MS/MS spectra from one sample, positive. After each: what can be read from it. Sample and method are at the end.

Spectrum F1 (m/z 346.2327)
86.097: 100 C5H12N+; 140.068: 34; 199.181: 32 C11H23N2O+; 227.175: 13 C12H23N2O2+; 72.081: 8 C4H10N+; 116.071: 8 C5H10NO2+;
215.139: 7 C10H19N2O3+; 70.065: 6 C4H8N+; 87.100: 5; 84.081: 5 C5H10N+
Result: Likely formula C16H31N3O5 ([M+H]+, ion C16H32N3O5+). Likely class: Polypeptides. Eluted at 1.5 min.

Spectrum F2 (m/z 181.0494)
135.044: 100 C8H7O2+ (loss of CH2O2); 107.049: 64 C7H7O+ (loss of C2H2O3); 139.039: 40 C7H7O3+ (loss of C2H2O); 123.044: 16 C7H7O2+ (loss of C2H2O2); 111.044: 16 C6H7O2+ (loss of C3H2O2); 181.049: 11 C9H9O4+ precursor;
79.054: 10 C6H7+; 136.047: 10; 153.055: 6 C8H9O3+ (loss of CO); 108.053: 5
Result: The ion is C9H9O4+. Eluted at 1.5 min.

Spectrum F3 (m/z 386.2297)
386.229: 100 C18H32N3O6+ precursor; 110.071: 42 C5H8N3+; 340.223: 24 C17H30N3O4+ (loss of CH2O2); 156.077: 20 C6H10N3O2+; 70.066: 7 C4H8N+; 86.097: 7 C5H12N+;
95.060: 6 C5H7N2+; 112.087: 6 C5H10N3+; 243.134: 6 C11H19N2O4+; 341.229: 6
Result: Tentative composition C18H32N3O6+. Likely class: Carboxylic acids and derivatives. Eluted at 1.6 min.

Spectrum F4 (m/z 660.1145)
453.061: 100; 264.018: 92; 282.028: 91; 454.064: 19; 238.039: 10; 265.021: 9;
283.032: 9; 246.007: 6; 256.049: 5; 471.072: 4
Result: Unknown. Eluted at 1.6 min.

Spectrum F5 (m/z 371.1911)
116.071: 100 C5H10NO2+; 72.081: 66 C4H10N+; 87.056: 63 C3H7N2O+; 114.092: 58 C6H12NO+; 196.061: 52 C9H10NO4+; 142.086: 37 C7H12NO2+;
195.077: 35 C9H11N2O3+; 70.066: 31 C4H8N+; 213.087: 24 C9H13N2O4+; 114.067: 23 C4H8N3O+
Result: Likely formula C16H26N4O6 ([M+H]+, ion C16H27N4O6+). Eluted at 1.6 min.
Candidates for C16H26N4O6 [M+H]+, with the chance of each: 10% CC(=O)NC(C(=O)NC(CC(N)=O)C(=O)N1CCCC1C(=O)O)C(C)C (in silico) | 90% something else

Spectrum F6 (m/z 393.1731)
393.173: 100 C16H26N4NaO6+ precursor; 296.121: 52 C11H19N3NaO5+ (loss of C5H7NO); 279.094: 29 C11H16N2NaO5+; 84.081: 16 C5H10N+; 250.116: 15 C10H17N3NaO3+; 155.043: 15 C4H8N2NaO3+;
278.111: 15 C11H17N3NaO4+; 129.102: 14 C6H13N2O+; 86.097: 14 C5H12N+; 70.065: 11 C4H8N+
Result: Likely formula C16H26N4O6 ([M+Na]+, ion C16H26N4NaO6+). Eluted at 1.6 min.

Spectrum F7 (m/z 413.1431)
136.062: 100 C5H6N5+; 162.041: 77 C6H4N5O+; 281.099: 64 C10H13N6O4+; 120.066: 18 C4H10NO3+; 72.081: 9; 282.102: 8;
86.097: 7; 70.066: 7; 163.045: 6; 84.081: 5
Result: Tentative: N6-Threonylcarbamoyladenosine (C15H20N6O8, [M+H]+), CC(O)C(NC(=O)Nc1ncnc2c1ncn2C1OC(CO)C(O)C1O)C(=O)O, or a close isomer. (Nucleosides, nucleotides, and analogues > Purine nucleosides). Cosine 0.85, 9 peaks. Eluted at 1.6 min.

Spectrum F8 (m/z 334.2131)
147.044: 100 C9H7O2+; 334.213: 85 C18H28N3O3+ precursor; 188.176: 63 C9H22N3O+; 100.076: 59 C5H10NO+; 72.081: 38 C4H10N+; 204.102: 35 C12H14NO2+;
86.097: 23 C5H12N+; 171.149: 21 C9H19N2O+; 70.065: 12 C4H8N+; 195.065: 12
Result: Likely formula C18H27N3O3 ([M+H]+, ion C18H28N3O3+). Likely class: Cinnamic acids and derivatives. Eluted at 1.7 min.
Candidates for C18H27N3O3 [M+H]+, with the chance of each: 19% CC(=O)NCCCNCCCCNC(=O)C=Cc1ccc(O)cc1 (in silico) | 81% something else

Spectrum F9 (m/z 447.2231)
447.222: 100 C20H32N4NaO6+ precursor; 350.169: 34 C15H25N3NaO5+ (loss of C5H7NO); 70.065: 23 C4H8N+; 86.097: 19 C5H12N+; 253.116: 16 C10H18N2NaO4+; 235.105: 11 C10H16N2NaO3+;
72.081: 11 C4H10N+; 138.052: 11 C5H9NNaO2+; 84.081: 10 C5H10N+; 207.111: 9 C9H16N2NaO2+
Result: Likely formula C20H32N4O6 ([M+Na]+, ion C20H32N4NaO6+). Eluted at 1.8 min.
Candidates for C20H32N4O6 [M+Na]+, with the chance of each: 11% CC(=O)NC(C)C(=O)NC(C(=O)N1CCCC1C(=O)N1CCCC1C(=O)O)C(C)C (in silico) | 89% something else

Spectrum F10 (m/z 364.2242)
177.055: 100 C10H9O3+; 364.224: 87 C19H30N3O4+ precursor; 100.076: 65 C5H10NO+; 188.176: 25 C9H22N3O+; 145.029: 18 C9H5O2+; 72.081: 14 C4H10N+;
86.097: 12 C5H12N+; 171.149: 12 C9H19N2O+; 248.128: 11 C14H18NO3+; 178.058: 11
Result: Likely formula C19H29N3O4 ([M+H]+, ion C19H30N3O4+). Eluted at 1.9 min.
Candidates for C19H29N3O4 [M+H]+, with the chance of each: 12% COc1cc(C=CC(=O)NCCCCNCCCNC(C)=O)ccc1O (in silico) | 7% COc1cc(C=CC(=O)NCCCNCCCCNC(C)=O)ccc1O (in silico) | 81% something else

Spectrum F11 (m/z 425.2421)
213.124: 100 C10H17N2O3+; 70.065: 57 C4H8N+; 72.081: 32 C4H10N+; 86.097: 28 C5H12N+; 116.071: 23 C5H10NO2+; 84.081: 12 C5H10N+;
214.127: 10; 120.081: 8 C8H10N+; 136.076: 6 C8H10NO+; 84.045: 5 C4H6NO+
Result: The ion is C20H33N4O6+. Likely class: Polypeptides. Eluted at 1.9 min.

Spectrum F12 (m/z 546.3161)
86.097: 100 C5H12N+; 187.108: 35 C8H15N2O3+; 159.113: 28 C7H15N2O2+; 72.081: 27 C4H10N+; 300.191: 20 C14H26N3O4+; 247.129: 19 C10H19N2O5+;
70.066: 16 C4H8N+; 185.166: 16 C10H21N2O+; 213.160: 14 C11H21N2O2+; 148.061: 13 C5H10NO4+
Result: Likely formula C24H43N5O9 ([M+H]+, ion C24H44N5O9+). Likely class: Carboxylic acids and derivatives. Eluted at 1.9 min.

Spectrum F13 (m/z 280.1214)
120.011: 100 C3H6NO2S+; 95.086: 24 C7H11+; 244.100: 22 C11H18NO3S+ (loss of 2 H2O); 280.121: 21 C11H22NO5S+ precursor; 262.111: 17 C11H20NO4S+ (loss of H2O); 216.105: 12 C10H18NO2S+ (loss of CH2O2 + H2O);
86.097: 12 C5H12N+; 84.081: 10 C5H10N+; 74.006: 10 C2H4NS+; 70.066: 8 C4H8N+
Result: Likely formula C11H21NO5S ([M+H]+, ion C11H22NO5S+). Likely class: Carboxylic acids and derivatives. Eluted at 2.0 min.
Candidates for C11H21NO5S [M+H]+, with the chance of each: 15% CCCCCC(O)C(SCC(N)C(=O)O)C(=O)O (in silico) | 85% something else

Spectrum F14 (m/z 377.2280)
323.196: 100 C17H27N2O4+ (loss of 3 H2O); 86.097: 84 C5H12N+; 200.128: 58 C10H18NO3+; 164.107: 42 C10H14NO+; 70.065: 40 C4H8N+; 70.029: 39 C3H4NO+;
116.071: 27 C5H10NO2+; 84.081: 23 C5H10N+; 201.123: 23 C9H17N2O3+; 120.081: 22 C8H10N+
Result: Likely formula C17H32N2O7 ([M+H]+, ion C17H33N2O7+). Eluted at 2.0 min.

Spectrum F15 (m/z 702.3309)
86.097: 100 C5H12N+; 132.066: 24 C5H10NO3+; 241.119: 13; 286.139: 13; 258.144: 12 C11H20N3O4+; 127.050: 10 C5H7N2O2+;
173.056: 9 C6H9N2O4+; 70.065: 8 C4H8N+; 240.134: 8 C11H18N3O3+; 145.061: 7 C5H9N2O3+
Result: Likely formula C29H47N7O13 ([M+H]+, ion C29H48N7O13+). Likely class: Carboxylic acids and derivatives. Eluted at 2.2 min.

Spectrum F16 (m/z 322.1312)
258.116: 100 C12H20NO3S+ (loss of CH2O2 + H2O); 259.098: 67; 240.105: 58 C12H18NO2S+ (loss of CH6O4); 322.132: 43 C13H24NO6S+ precursor; 212.110: 32 C11H18NOS+; 86.097: 28 C5H12N+;
286.111: 24 C13H20NO4S+ (loss of 2 H2O); 132.011: 24 C4H6NO2S+; 84.081: 23 C5H10N+; 137.096: 23 C9H13O+
Result: Likely formula C13H23NO6S ([M+H]+, ion C13H24NO6S+). Likely class: Carboxylic acids and derivatives. Eluted at 2.2 min.

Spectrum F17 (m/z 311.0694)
122.027: 100 C3H8NO2S+; 164.038: 75 C5H10NO3S+; 148.039: 60 C8H6NO2+; 146.027: 10 C5H8NO2S+; 76.022: 9 C2H6NS+; 86.097: 9;
118.032: 8 C4H8NOS+; 85.029: 6 C4H5O2+; 70.066: 5 C4H8N+; 84.081: 5 C5H10N+
Result: Likely formula C13H14N2O5S ([M+H]+, ion C13H15N2O5S+). Likely class: Carboxylic acids and derivatives. Eluted at 2.3 min.

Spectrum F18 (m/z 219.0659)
175.075: 100 C11H11O2+ (loss of CO2); 219.066: 93 C12H11O4+ precursor; 173.060: 82 C11H9O2+ (loss of CH2O2); 129.070: 68 C10H9+ (loss of C2H2O4); 157.065: 53 C11H9O+ (loss of CH2O3); 201.054: 47 C12H9O3+ (loss of H2O);
161.060: 29 C10H9O2+ (loss of C2H2O2); 105.070: 28 C8H9+; 160.052: 27 C10H8O2+•; 158.154: 24
Result: Ion C12H11O4+; neutral C12H10O4, RDBE 8; structure open. Eluted at 2.3 min.

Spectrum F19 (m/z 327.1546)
250.107: 100 C13H16NO4+ (loss of C2H7NO2); 292.117: 87 C15H18NO5+ (loss of H2O + NH3); 222.113: 48 C12H16NO3+; 274.107: 41 C15H16NO4+ (loss of 2 H2O + NH3); 267.134: 40 C13H19N2O4+ (loss of C2H4O2); 224.128: 33 C12H18NO3+;
264.123: 30 C14H18NO4+ (loss of CH5NO2); 178.123: 26 C11H16NO+; 249.123: 23 C13H17N2O3+ (loss of C2H6O3); 293.121: 18
Result: Tentative composition C15H23N2O6+. Eluted at 2.3 min.

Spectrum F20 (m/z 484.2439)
177.055: 100 C10H9O3+; 234.113: 58 C13H16NO3+; 220.097: 46 C12H14NO3+; 322.212: 46 C17H28N3O3+; 484.245: 41 C26H34N3O6+ precursor; 308.196: 36 C16H26N3O3+;
72.081: 33 C4H10N+; 163.039: 33 C9H7O3+; 145.029: 24 C9H5O2+; 305.185: 12 C17H25N2O3+
Result: The ion is C26H34N3O6+. Eluted at 2.4 min.

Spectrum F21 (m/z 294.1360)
109.101: 100 C8H13+; 230.121: 62 C11H20NO2S+ (loss of CH2O2 + H2O); 141.073: 48 C8H13S+; 258.116: 44 C12H20NO3S+ (loss of 2 H2O); 276.127: 42 C12H22NO4S+ (loss of H2O); 67.055: 26 C5H7+;
294.138: 24 C12H24NO5S+ precursor; 137.096: 24 C9H13O+; 88.039: 23 C3H6NO2+; 107.086: 21 C8H11+
Result: Likely formula C12H23NO5S ([M+H]+, ion C12H24NO5S+). Likely class: Carboxylic acids and derivatives. Eluted at 2.4 min.

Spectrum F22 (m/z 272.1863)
85.029: 100 C4H5O2+; 272.187: 39 C14H26NO4+ precursor; 86.096: 21 C5H12N+; 213.111: 17 C11H17O4+ (loss of C3H9N); 128.107: 14 C7H14NO+; 60.081: 12 C3H10N+;
72.081: 9 C4H10N+; 83.086: 9 C6H11+; 84.081: 8 C5H10N+; 111.081: 8 C7H11O+
Result: [M+H]+ of CAR 7:1, C14H25NO4 (rule-based lipid annotation). Eluted at 2.5 min.

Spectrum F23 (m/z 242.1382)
167.107: 100 C10H15O2+ (loss of C2H5NO2); 139.112: 77 C9H15O+; 83.049: 34 C5H7O+; 168.110: 13; 69.034: 8 C4H5O+; 140.071: 8 C7H10NO2+;
140.115: 8; 168.066: 4 C8H10NO3+ (loss of C4H10O); 112.076: 4; 158.081: 4
Result: The ion is C12H20NO4+. Likely class: Carboxylic acids and derivatives. Eluted at 2.6 min.

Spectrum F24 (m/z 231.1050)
167.107: 100 C10H15O2+ (loss of CH4OS); 168.110: 12; 231.105: 11 C11H19O3S+ precursor; 133.068: 11 C6H13OS+ (loss of C5H6O2); 85.065: 11 C5H9O+; 57.070: 10 C4H9+;
81.034: 8 C5H5O+; 125.060: 5 C7H9O2+; 185.099: 4 C10H17OS+ (loss of CH2O2); 213.095: 3
Result: Tentative composition C11H19O3S+. Eluted at 2.6 min.

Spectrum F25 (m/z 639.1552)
207.065: 100 C11H11O4+; 175.039: 63 C10H7O3+; 147.044: 19 C9H7O2+; 119.049: 16 C8H7O+; 181.050: 16 C9H9O4+; 208.069: 12;
176.042: 8; 86.097: 5; 70.066: 5; 91.054: 4 C7H7+
Result: The ion is C28H31O17+. Likely class: Organooxygen compounds. Eluted at 2.6 min.

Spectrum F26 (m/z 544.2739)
86.097: 100; 329.173: 69; 70.066: 69; 283.170: 53 C19H23O2+; 301.178: 51 C19H25O3+; 311.164: 35;
72.081: 35; 347.186: 34 C20H27O5+; 130.065: 28; 120.081: 27
Result: The ion is C26H42NO11+. Eluted at 2.7 min.

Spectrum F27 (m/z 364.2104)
364.210: 100 C18H31NNaO5+ precursor; 346.200: 27 C18H29NNaO4+ (loss of H2O); 251.126: 14 C12H20NaO4+; 81.070: 7 C6H9+; 347.204: 7; 99.081: 6 C6H11O+;
283.085: 5; 233.115: 5 C12H18NaO3+; 301.095: 4; 154.084: 4 C6H13NNaO2+
Result: Likely formula C18H31NO5 ([M+Na]+, ion C18H31NNaO5+). Eluted at 2.8 min.

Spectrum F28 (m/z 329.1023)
293.081: 100 C18H13O4+ (loss of 2 H2O); 311.091: 91 C18H15O5+ (loss of H2O); 251.070: 86 C16H11O3+ (loss of C2H6O3); 265.086: 68 C17H13O3+ (loss of CH2O2 + H2O); 279.065: 56 C17H11O4+ (loss of CH6O2); 283.096: 55 C17H15O4+ (loss of CH2O2);
233.060: 49 C16H9O2+ (loss of C2H8O4); 223.076: 44 C15H11O2+; 201.054: 30 C12H9O3+; 123.044: 29 C7H7O2+
Result: Likely formula C18H16O6 ([M+H]+, ion C18H17O6+). Eluted at 2.8 min.
Candidates for C18H16O6 [M+H]+, with the chance of each: 18% COc1cc(C=C2CC(c3ccc(O)c(O)c3)OC2=O)ccc1O | 4% COc1c(O)ccc(C=CC(=O)O)c1C=Cc1ccc(O)c(O)c1 | 78% something else

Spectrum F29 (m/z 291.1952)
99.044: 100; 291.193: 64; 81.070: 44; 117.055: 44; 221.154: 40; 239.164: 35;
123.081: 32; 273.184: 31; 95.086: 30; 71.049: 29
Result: Not annotated. Eluted at 2.9 min.

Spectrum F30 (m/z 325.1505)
220.108: 100 C11H14N3O2+; 325.152: 58 C14H21N4O5+ precursor; 70.065: 39 C4H8N+; 307.140: 32 C14H19N4O4+ (loss of H2O); 265.129: 31 C12H17N4O3+ (loss of C2H4O2); 116.071: 26 C5H10NO2+;
59.050: 22 C3H7O+; 86.097: 22 C5H12N+; 81.070: 15 C6H9+; 84.081: 15 C5H10N+
Result: Likely formula C14H20N4O5 ([M+H]+, ion C14H21N4O5+). Likely class: Carboxylic acids and derivatives. Eluted at 2.9 min.
Candidates for C14H20N4O5 [M+H]+, with the chance of each: 10% CC(=O)NC(CCCNc1nc(C)c(C(=O)O)c(C)n1)C(=O)O (in silico) | 90% something else

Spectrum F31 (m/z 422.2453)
188.107: 100 C12H14NO+; 147.044: 81 C9H7O2+; 276.207: 57 C16H26N3O+; 422.245: 53 C25H32N3O3+ precursor; 72.081: 40 C4H10N+; 95.049: 29 C6H7O+;
131.049: 22 C9H7O+; 259.180: 20 C16H23N2O+; 84.081: 16 C5H10N+; 81.070: 14 C6H9+
Result: Likely formula C25H31N3O3 ([M+H]+, ion C25H32N3O3+). Eluted at 3.0 min.

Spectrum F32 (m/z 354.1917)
205.086: 100 C12H13O3+; 86.097: 84 C5H12N+; 290.175: 62 C17H24NO3+ (loss of CH2O2 + H2O); 308.185: 34 C17H26NO4+ (loss of CH2O2); 163.075: 29 C10H11O2+; 135.081: 26 C9H11O+;
181.086: 21 C10H13O3+; 117.070: 18 C9H9+; 128.107: 15 C7H14NO+; 206.090: 14
Result: Likely formula C18H27NO6 ([M+H]+, ion C18H28NO6+). Likely class: Carboxylic acids and derivatives. Eluted at 3.0 min.
Candidates for C18H27NO6 [M+H]+, with the chance of each: 48% CCC(C)C(NC(=O)CC1CCC(=O)C1CC=CCC(=O)O)C(=O)O | 52% something else

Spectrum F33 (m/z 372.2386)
372.239: 100 C19H34NO6+ precursor; 85.029: 62 C4H5O2+; 147.117: 42 C11H15+; 193.122: 38 C12H17O2+; 175.112: 30 C12H15O+; 60.081: 24 C3H10N+;
157.101: 16 C12H13+; 165.128: 11 C11H17O+; 133.101: 11 C10H13+; 81.070: 10 C6H9+
Result: Lipid: CAR 12:2;O2 (C19H33NO6, [M+H]+). Eluted at 3.0 min.

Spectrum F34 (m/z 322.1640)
151.076: 100 C9H11O2+; 247.133: 35 C15H19O3+ (loss of C2H5NO2); 229.122: 11 C15H17O2+ (loss of C2H7NO3); 172.097: 11 C8H14NO3+; 152.079: 10; 184.097: 8 C9H14NO3+;
147.044: 7 C9H7O2+; 203.107: 7 C13H15O2+; 76.040: 6 C2H6NO2+; 248.136: 6
Result: Likely formula C17H23NO5 ([M+H]+, ion C17H24NO5+). Likely class: Carboxylic acids and derivatives. Eluted at 3.1 min.
Candidates for C17H23NO5 [M+H]+, with the chance of each: 22% Cc1c(O)cc2c(c1C)OC(C)(CCC(=O)NCC(=O)O)CC2 (in silico) | 78% something else

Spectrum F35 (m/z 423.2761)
351.233: 100 C24H31O2+ (loss of H8O4); 369.243: 88 C24H33O3+ (loss of 3 H2O); 323.236: 56 C23H31O+; 305.224: 42; 341.248: 41 C23H33O2+ (loss of CH6O4); 95.085: 40 C7H11+;
387.254: 34 C24H35O4+ (loss of 2 H2O); 352.236: 31; 81.070: 29; 145.101: 26 C11H13+
Result: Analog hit: 3a-7,12-diketo-cholanic-acid | CC(CCC(=O)O)C1CCC2C3C(=O)CC4CC(O)CCC4(C)C3CC(=O)C12C | [M+H]+ | delta +18.0106 | +H2O. 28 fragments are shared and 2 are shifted. Ion formula C24H39O6+. Treat the relationship as a lead only. Eluted at 3.2 min.

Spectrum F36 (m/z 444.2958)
444.296: 100 C23H42NO7+ precursor; 85.029: 53 C4H5O2+; 60.081: 17 C3H10N+; 81.070: 17 C6H9+; 95.086: 13 C7H11+; 150.058: 10;
109.101: 10 C8H13+; 121.101: 10 C9H13+; 321.206: 9; 201.163: 9 C15H21+
Result: Likely formula C23H41NO7 ([M+H]+, ion C23H42NO7+). Likely class: Fatty Acyls. Eluted at 3.3 min.

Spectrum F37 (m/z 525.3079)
86.097: 100 C5H12N+; 120.081: 85 C8H10N+; 219.150: 81 C13H19N2O+; 247.145: 49 C14H19N2O2+; 279.170: 45 C15H23N2O3+; 72.081: 29 C4H10N+;
166.086: 21 C9H12NO2+; 109.101: 15 C8H13+; 93.070: 14 C7H9+; 84.081: 14 C5H10N+
Result: Likely formula C29H40N4O5 ([M+H]+, ion C29H41N4O5+). Eluted at 3.3 min.

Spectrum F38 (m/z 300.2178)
85.029: 100 C4H5O2+; 300.217: 45 C16H30NO4+ precursor; 241.143: 28 C13H21O4+ (loss of C3H9N); 139.112: 19 C9H15O+; 130.050: 13 C5H8NO3+; 157.123: 13 C9H17O2+;
81.070: 12 C6H9+; 147.077: 9; 109.029: 9 C6H5O2+; 123.044: 8 C7H7O2+
Result: Lipid: CAR 9:1 (C16H29NO4, [M+H]+). Eluted at 3.4 min.

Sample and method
Sample origin: Mus musculus
Instrument: Q Exactive
Study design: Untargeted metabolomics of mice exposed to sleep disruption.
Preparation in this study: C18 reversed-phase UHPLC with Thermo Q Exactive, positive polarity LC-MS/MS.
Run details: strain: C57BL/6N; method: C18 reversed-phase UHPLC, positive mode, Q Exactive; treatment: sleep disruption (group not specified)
Title: ONR MouseStudy
